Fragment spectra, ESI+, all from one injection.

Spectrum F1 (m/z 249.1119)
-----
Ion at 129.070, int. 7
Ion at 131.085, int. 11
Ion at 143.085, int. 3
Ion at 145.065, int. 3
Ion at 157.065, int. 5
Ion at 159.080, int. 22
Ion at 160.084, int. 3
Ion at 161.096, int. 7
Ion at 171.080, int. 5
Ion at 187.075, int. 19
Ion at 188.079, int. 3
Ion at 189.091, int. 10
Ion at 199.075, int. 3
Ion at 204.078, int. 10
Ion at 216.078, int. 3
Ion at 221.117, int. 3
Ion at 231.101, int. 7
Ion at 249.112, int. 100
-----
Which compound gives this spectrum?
Ion formula C14H17O4+; adduct and structure open. Estimated probability 1.00. It comes off at 150 s.
Assigned peaks: m/z 129.070 C10H9+; m/z 131.085 C10H11+; m/z 143.085 C11H11+; m/z 145.065 C10H9O+; m/z 157.065 C11H9O+; m/z 159.080 C11H11O+; m/z 161.096 C11H13O+; m/z 171.080 C12H11O+; m/z 187.075 C12H11O2+; m/z 189.091 C12H13O2+; m/z 199.075 C13H11O2+; m/z 204.078 C12H12O3+•; m/z 216.078 C13H12O3+•; m/z 221.117 C13H17O3+; m/z 231.101 C14H15O3+; m/z 249.112 C14H17O4+ (precursor)

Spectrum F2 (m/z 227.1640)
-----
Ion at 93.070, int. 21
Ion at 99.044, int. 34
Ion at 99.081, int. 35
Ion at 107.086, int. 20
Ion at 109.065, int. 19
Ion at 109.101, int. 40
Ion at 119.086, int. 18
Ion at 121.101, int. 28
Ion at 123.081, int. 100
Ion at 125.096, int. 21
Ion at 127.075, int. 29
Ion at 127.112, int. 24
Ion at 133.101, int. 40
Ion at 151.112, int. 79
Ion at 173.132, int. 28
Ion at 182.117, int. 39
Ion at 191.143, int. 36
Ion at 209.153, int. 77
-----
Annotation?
Ion formula C13H23O3+; adduct and structure open. Estimated probability 1.00. It comes off at 145 s.
Assigned peaks: m/z 93.070 C7H9+; m/z 99.044 C5H7O2+; m/z 99.081 C6H11O+; m/z 107.086 C8H11+; m/z 109.065 C7H9O+; m/z 109.101 C8H13+; m/z 119.086 C9H11+; m/z 127.075 C7H11O2+; m/z 127.112 C8H15O+; m/z 151.112 C10H15O+; m/z 173.132 C13H17+; m/z 191.143 C13H19O+; m/z 209.153 C13H21O2+

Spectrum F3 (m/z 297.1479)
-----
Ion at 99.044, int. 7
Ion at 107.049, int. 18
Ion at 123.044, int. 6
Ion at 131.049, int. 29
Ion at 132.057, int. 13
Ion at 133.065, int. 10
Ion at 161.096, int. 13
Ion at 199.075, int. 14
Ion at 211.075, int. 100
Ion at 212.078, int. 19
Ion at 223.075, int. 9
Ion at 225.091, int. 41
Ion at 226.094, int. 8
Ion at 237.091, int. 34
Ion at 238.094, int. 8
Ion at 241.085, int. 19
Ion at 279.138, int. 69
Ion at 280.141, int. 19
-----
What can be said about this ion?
Ion formula C19H21O3+; adduct and structure open. Estimated probability 1.00. It comes off at 143 s.
Assigned peaks: m/z 99.044 C5H7O2+; m/z 107.049 C7H7O+; m/z 123.044 C7H7O2+; m/z 131.049 C9H7O+; m/z 132.057 C9H8O+•; m/z 133.065 C9H9O+; m/z 161.096 C11H13O+; m/z 199.075 C13H11O2+; m/z 211.075 C14H11O2+; m/z 223.075 C15H11O2+; m/z 225.091 C15H13O2+; m/z 237.091 C16H13O2+; m/z 241.085 C15H13O3+; m/z 279.138 C19H19O2+

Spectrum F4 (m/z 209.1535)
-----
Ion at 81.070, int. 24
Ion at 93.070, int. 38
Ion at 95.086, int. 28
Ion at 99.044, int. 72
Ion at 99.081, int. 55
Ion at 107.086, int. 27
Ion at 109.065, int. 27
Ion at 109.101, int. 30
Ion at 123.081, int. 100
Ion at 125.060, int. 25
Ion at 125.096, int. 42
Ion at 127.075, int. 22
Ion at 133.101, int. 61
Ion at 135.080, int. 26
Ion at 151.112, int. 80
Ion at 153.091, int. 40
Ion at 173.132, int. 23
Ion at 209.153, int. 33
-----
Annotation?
Ion formula C13H21O2+; adduct and structure open. Estimated probability 1.00. It comes off at 145 s.
Assigned peaks: m/z 81.070 C6H9+; m/z 93.070 C7H9+; m/z 95.086 C7H11+; m/z 99.044 C5H7O2+; m/z 99.081 C6H11O+; m/z 107.086 C8H11+; m/z 109.065 C7H9O+; m/z 109.101 C8H13+; m/z 125.060 C7H9O2+; m/z 127.075 C7H11O2+; m/z 151.112 C10H15O+; m/z 173.132 C13H17+; m/z 209.153 C13H21O2+ (precursor)

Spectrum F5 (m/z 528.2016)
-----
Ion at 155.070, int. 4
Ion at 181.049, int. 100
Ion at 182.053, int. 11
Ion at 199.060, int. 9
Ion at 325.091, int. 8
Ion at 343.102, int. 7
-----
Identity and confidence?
Not annotated. It comes off at 159 s.

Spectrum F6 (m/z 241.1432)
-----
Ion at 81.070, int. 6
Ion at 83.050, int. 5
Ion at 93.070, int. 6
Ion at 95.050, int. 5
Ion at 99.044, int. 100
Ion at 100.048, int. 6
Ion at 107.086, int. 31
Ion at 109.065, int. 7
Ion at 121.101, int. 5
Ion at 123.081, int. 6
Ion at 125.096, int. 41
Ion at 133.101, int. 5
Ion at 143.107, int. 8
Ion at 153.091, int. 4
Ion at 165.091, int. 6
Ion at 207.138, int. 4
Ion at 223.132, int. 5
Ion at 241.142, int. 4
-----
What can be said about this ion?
C13H21O4+; most likely C13H20O4 as [M+H]+. No structure assigned. Estimated probability 0.84. It comes off at 144 s.
Possible structures for C13H20O4 [M+H]+ (probability): 0.13 6,6-dimethylundecane-2,5,7,10-tetrone, CC(=O)CCC(=O)C(C)(C)C(=O)CCC(C)=O (in silico); 0.08 tridecane-2,5,9,12-tetrone, CC(=O)CCC(=O)CCCC(=O)CCC(C)=O; 0.03 CC12CCC3(OO1)C(C)(C)CCC(=O)C3(C)O2; 0.76 none of these
Assigned peaks: m/z 81.070 C6H9+; m/z 83.050 C5H7O+; m/z 93.070 C7H9+; m/z 95.050 C6H7O+; m/z 99.044 C5H7O2+; m/z 107.086 C8H11+; m/z 109.065 C7H9O+; m/z 143.107 C8H15O2+; m/z 165.091 C10H13O2+; m/z 223.132 C13H19O3+; m/z 241.142 C13H21O4+ (precursor)

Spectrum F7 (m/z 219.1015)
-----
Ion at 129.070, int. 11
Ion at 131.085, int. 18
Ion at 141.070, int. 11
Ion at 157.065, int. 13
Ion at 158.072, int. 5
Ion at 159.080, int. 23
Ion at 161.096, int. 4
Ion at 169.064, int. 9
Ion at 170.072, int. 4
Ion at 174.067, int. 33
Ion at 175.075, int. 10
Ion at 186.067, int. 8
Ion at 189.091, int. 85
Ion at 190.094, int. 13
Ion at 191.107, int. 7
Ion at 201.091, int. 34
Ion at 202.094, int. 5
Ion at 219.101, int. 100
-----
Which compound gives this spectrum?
Ion formula C13H15O3+; adduct and structure open. Estimated probability 1.00. It comes off at 146 s.
Assigned peaks: m/z 129.070 C10H9+; m/z 131.085 C10H11+; m/z 141.070 C11H9+; m/z 157.065 C11H9O+; m/z 159.080 C11H11O+; m/z 161.096 C11H13O+; m/z 169.064 C12H9O+; m/z 174.067 C11H10O2+•; m/z 175.075 C11H11O2+; m/z 189.091 C12H13O2+; m/z 191.107 C12H15O2+; m/z 201.091 C13H13O2+; m/z 219.101 C13H15O3+ (precursor)

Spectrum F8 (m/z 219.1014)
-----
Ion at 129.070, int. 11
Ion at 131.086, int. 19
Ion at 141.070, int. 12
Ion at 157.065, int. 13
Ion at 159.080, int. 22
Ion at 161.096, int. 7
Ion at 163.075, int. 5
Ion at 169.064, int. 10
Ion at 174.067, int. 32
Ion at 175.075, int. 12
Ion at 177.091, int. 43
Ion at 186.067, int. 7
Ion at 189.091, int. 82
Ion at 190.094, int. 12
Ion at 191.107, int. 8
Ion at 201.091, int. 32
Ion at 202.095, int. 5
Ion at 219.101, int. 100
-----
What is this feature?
Ion formula C13H15O3+; adduct and structure open. Possibly formed in the source. Estimated probability 1.00. It comes off at 154 s.
Assigned peaks: m/z 129.070 C10H9+; m/z 131.086 C10H11+; m/z 141.070 C11H9+; m/z 157.065 C11H9O+; m/z 159.080 C11H11O+; m/z 161.096 C11H13O+; m/z 163.075 C10H11O2+; m/z 169.064 C12H9O+; m/z 174.067 C11H10O2+•; m/z 175.075 C11H11O2+; m/z 177.091 C11H13O2+; m/z 189.091 C12H13O2+; m/z 191.107 C12H15O2+; m/z 201.091 C13H13O2+; m/z 219.101 C13H15O3+ (precursor)

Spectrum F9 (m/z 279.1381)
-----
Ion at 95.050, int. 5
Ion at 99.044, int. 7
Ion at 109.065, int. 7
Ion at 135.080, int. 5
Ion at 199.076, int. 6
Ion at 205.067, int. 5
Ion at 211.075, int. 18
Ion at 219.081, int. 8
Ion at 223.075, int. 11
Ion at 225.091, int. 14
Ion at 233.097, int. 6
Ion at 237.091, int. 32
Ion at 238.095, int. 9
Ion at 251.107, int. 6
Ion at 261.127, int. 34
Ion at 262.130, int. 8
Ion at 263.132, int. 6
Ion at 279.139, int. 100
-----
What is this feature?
Ion formula C19H19O2+; adduct and structure open. Estimated probability 1.00. It comes off at 149 s.
Assigned peaks: m/z 95.050 C6H7O+; m/z 99.044 C5H7O2+; m/z 109.065 C7H9O+; m/z 199.076 C13H11O2+; m/z 211.075 C14H11O2+; m/z 219.081 C16H11O+; m/z 223.075 C15H11O2+; m/z 225.091 C15H13O2+; m/z 233.097 C17H13O+; m/z 237.091 C16H13O2+; m/z 251.107 C17H15O2+; m/z 261.127 C19H17O+; m/z 279.139 C19H19O2+ (precursor)

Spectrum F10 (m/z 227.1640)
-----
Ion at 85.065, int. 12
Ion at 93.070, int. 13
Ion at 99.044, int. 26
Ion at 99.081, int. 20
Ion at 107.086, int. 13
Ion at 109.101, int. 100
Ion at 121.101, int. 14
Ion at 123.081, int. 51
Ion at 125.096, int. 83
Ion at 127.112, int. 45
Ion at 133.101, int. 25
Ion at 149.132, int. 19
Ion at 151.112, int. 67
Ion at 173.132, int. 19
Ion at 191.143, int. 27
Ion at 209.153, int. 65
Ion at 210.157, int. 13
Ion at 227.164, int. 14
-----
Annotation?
Ion formula C13H23O3+; adduct and structure open. Estimated probability 1.00. It comes off at 156 s.
Assigned peaks: m/z 85.065 C5H9O+; m/z 93.070 C7H9+; m/z 99.044 C5H7O2+; m/z 99.081 C6H11O+; m/z 107.086 C8H11+; m/z 109.101 C8H13+; m/z 127.112 C8H15O+; m/z 149.132 C11H17+; m/z 151.112 C10H15O+; m/z 173.132 C13H17+; m/z 191.143 C13H19O+; m/z 209.153 C13H21O2+; m/z 227.164 C13H23O3+ (precursor)

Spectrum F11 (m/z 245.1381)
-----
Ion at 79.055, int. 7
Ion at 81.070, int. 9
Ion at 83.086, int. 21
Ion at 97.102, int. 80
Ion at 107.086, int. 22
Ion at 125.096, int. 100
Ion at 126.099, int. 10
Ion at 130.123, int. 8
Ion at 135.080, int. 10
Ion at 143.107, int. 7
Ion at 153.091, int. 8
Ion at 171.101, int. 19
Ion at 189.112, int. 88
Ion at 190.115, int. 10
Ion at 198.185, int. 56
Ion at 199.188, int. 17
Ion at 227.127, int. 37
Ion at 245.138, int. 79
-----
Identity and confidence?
Ion formula C12H21O5+; adduct and structure open. Estimated probability 0.99. It comes off at 160 s.
Assigned peaks: m/z 79.055 C6H7+; m/z 81.070 C6H9+; m/z 83.086 C6H11+; m/z 97.102 C7H13+; m/z 107.086 C8H11+; m/z 143.107 C8H15O2+; m/z 171.101 C9H15O3+; m/z 189.112 C9H17O4+; m/z 227.127 C12H19O4+; m/z 245.138 C12H21O5+ (precursor)

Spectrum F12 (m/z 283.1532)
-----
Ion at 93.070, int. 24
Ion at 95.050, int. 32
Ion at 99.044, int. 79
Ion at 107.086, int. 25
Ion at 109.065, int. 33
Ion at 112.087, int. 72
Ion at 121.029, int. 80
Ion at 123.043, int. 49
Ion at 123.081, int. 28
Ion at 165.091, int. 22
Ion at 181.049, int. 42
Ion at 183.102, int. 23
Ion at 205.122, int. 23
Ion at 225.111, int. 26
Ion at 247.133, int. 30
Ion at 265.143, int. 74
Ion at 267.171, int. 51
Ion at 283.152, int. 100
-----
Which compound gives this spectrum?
Ion C15H23O5+; neutral C15H22O5, RDBE 5; structure open. It comes off at 151 s.
Assigned peaks: m/z 93.070 C7H9+; m/z 95.050 C6H7O+; m/z 99.044 C5H7O2+; m/z 107.086 C8H11+; m/z 109.065 C7H9O+; m/z 121.029 C7H5O2+; m/z 123.043 C7H7O2+; m/z 165.091 C10H13O2+; m/z 181.049 C9H9O4+; m/z 183.102 C10H15O3+; m/z 205.122 C13H17O2+; m/z 225.111 C12H17O4+; m/z 247.133 C15H19O3+; m/z 265.143 C15H21O4+; m/z 283.152 C15H23O5+ (precursor)

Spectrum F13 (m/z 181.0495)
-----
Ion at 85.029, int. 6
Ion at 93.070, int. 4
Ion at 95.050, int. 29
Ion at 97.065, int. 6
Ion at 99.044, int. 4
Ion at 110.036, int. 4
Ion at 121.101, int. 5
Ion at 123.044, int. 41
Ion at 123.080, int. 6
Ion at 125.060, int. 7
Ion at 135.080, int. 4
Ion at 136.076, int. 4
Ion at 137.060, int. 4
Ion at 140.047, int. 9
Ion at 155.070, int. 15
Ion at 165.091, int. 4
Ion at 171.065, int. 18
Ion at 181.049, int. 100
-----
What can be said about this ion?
Ion formula C9H9O4+; adduct and structure open. Possibly formed in the source. Estimated probability 1.00. It comes off at 142 s.
Assigned peaks: m/z 85.029 C4H5O2+; m/z 93.070 C7H9+; m/z 95.050 C6H7O+; m/z 97.065 C6H9O+; m/z 99.044 C5H7O2+; m/z 123.044 C7H7O2+; m/z 125.060 C7H9O2+; m/z 137.060 C8H9O2+; m/z 140.047 C7H8O3+•; m/z 181.049 C9H9O4+ (precursor)

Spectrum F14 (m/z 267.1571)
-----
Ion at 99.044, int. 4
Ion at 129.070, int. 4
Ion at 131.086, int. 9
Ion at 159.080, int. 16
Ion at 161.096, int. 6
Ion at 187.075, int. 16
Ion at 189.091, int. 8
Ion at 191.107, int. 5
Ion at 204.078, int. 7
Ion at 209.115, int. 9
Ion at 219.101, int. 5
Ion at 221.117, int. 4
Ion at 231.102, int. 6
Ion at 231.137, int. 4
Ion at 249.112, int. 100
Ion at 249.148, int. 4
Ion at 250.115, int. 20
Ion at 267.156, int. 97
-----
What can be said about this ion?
Unknown. It comes off at 142 s.

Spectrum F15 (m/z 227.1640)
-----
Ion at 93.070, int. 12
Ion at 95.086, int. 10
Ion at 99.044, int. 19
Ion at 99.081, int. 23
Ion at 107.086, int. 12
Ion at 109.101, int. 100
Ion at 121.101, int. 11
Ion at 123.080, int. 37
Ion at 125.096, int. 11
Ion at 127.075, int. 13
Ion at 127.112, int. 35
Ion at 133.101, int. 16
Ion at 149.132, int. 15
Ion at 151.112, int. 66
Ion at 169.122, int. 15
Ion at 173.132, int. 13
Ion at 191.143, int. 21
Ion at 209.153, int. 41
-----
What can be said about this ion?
Level 3: related to the [M+H]+ ion of 7-methylidene-10-oxo-4-propan-2-ylundec-5-enoic acid, C=C(C=CC(CCC(=O)O)C(C)C)CCC(C)=O, with -C2H2 (-26.0157 Da). 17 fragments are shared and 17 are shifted. Likely C13H22O3, observed as [M+H]+. Treat the relationship as a lead only. It comes off at 150 s.
Assigned peaks: m/z 93.070 C7H9+; m/z 95.086 C7H11+; m/z 99.044 C5H7O2+; m/z 107.086 C8H11+; m/z 109.101 C8H13+; m/z 127.075 C7H11O2+; m/z 127.112 C8H15O+; m/z 149.132 C11H17+; m/z 151.112 C10H15O+; m/z 169.122 C10H17O2+; m/z 173.132 C13H17+; m/z 191.143 C13H19O+; m/z 209.153 C13H21O2+

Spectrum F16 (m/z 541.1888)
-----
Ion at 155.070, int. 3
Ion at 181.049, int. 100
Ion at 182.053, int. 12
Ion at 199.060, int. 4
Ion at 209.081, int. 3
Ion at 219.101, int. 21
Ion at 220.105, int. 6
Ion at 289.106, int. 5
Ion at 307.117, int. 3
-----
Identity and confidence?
No confident match or formula. It comes off at 147 s.

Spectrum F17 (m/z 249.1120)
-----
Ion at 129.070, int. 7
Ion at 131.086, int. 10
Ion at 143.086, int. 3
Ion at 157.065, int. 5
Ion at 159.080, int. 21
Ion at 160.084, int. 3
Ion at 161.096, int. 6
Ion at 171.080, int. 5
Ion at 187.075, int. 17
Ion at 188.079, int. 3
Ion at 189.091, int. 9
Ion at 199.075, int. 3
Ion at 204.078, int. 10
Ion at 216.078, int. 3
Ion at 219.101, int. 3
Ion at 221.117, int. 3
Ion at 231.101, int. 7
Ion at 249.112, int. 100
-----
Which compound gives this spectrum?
Ion formula C14H17O4+; adduct and structure open. Possibly formed in the source. Estimated probability 1.00. It comes off at 144 s.
Assigned peaks: m/z 129.070 C10H9+; m/z 131.086 C10H11+; m/z 143.086 C11H11+; m/z 157.065 C11H9O+; m/z 159.080 C11H11O+; m/z 161.096 C11H13O+; m/z 171.080 C12H11O+; m/z 187.075 C12H11O2+; m/z 189.091 C12H13O2+; m/z 199.075 C13H11O2+; m/z 204.078 C12H12O3+•; m/z 216.078 C13H12O3+•; m/z 219.101 C13H15O3+; m/z 221.117 C13H17O3+; m/z 231.101 C14H15O3+; m/z 249.112 C14H17O4+ (precursor)

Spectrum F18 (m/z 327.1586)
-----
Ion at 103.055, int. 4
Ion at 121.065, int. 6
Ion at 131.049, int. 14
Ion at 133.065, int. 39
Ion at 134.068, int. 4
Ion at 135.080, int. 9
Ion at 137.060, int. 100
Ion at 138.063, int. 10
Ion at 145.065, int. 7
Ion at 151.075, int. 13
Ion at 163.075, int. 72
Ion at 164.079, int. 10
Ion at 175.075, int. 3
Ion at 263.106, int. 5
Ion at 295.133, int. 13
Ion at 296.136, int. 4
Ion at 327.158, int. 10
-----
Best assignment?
Ion formula C20H23O4+; adduct and structure open. Estimated probability 1.00. It comes off at 158 s.
Assigned peaks: m/z 103.055 C8H7+; m/z 121.065 C8H9O+; m/z 131.049 C9H7O+; m/z 133.065 C9H9O+; m/z 137.060 C8H9O2+; m/z 145.065 C10H9O+; m/z 151.075 C9H11O2+; m/z 163.075 C10H11O2+; m/z 263.106 C18H15O2+; m/z 295.133 C19H19O3+; m/z 327.158 C20H23O4+ (precursor)

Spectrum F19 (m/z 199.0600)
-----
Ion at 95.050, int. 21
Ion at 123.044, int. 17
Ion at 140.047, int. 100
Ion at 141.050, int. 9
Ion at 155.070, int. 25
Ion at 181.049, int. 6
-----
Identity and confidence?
C9H10O5, seen as [M+H]+. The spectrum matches Syringic acid, COc1cc(C(=O)O)cc(OC)c1O (MSI level 2). Regioisomers cannot be ruled out by MS2. It comes off at 151 s.
Assigned peaks: m/z 95.050 C6H7O+; m/z 123.044 C7H7O2+; m/z 140.047 C7H8O3+•; m/z 155.070 C8H11O3+; m/z 181.049 C9H9O4+

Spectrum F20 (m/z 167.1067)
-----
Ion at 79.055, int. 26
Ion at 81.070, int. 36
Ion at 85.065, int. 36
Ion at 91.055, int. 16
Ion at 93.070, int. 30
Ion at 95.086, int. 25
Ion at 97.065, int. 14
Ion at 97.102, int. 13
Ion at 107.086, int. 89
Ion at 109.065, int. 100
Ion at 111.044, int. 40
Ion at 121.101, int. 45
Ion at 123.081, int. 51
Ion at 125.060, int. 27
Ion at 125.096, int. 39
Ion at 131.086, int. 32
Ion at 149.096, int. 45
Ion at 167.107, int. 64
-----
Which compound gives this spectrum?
Ion formula C10H15O2+; adduct and structure open. Estimated probability 1.00. It comes off at 155 s.
Assigned peaks: m/z 79.055 C6H7+; m/z 81.070 C6H9+; m/z 85.065 C5H9O+; m/z 91.055 C7H7+; m/z 93.070 C7H9+; m/z 95.086 C7H11+; m/z 97.065 C6H9O+; m/z 97.102 C7H13+; m/z 107.086 C8H11+; m/z 109.065 C7H9O+; m/z 111.044 C6H7O2+; m/z 125.060 C7H9O2+; m/z 131.086 C10H11+; m/z 167.107 C10H15O2+ (precursor)

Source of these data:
Source given for the study: drinking fountain
Instrument: Q Exactive
Preparation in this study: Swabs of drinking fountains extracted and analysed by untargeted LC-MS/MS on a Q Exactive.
Material: drinking fountain swab
Setting: public drinking fountain
Study: Wide MS Course Human Habitat Group 5
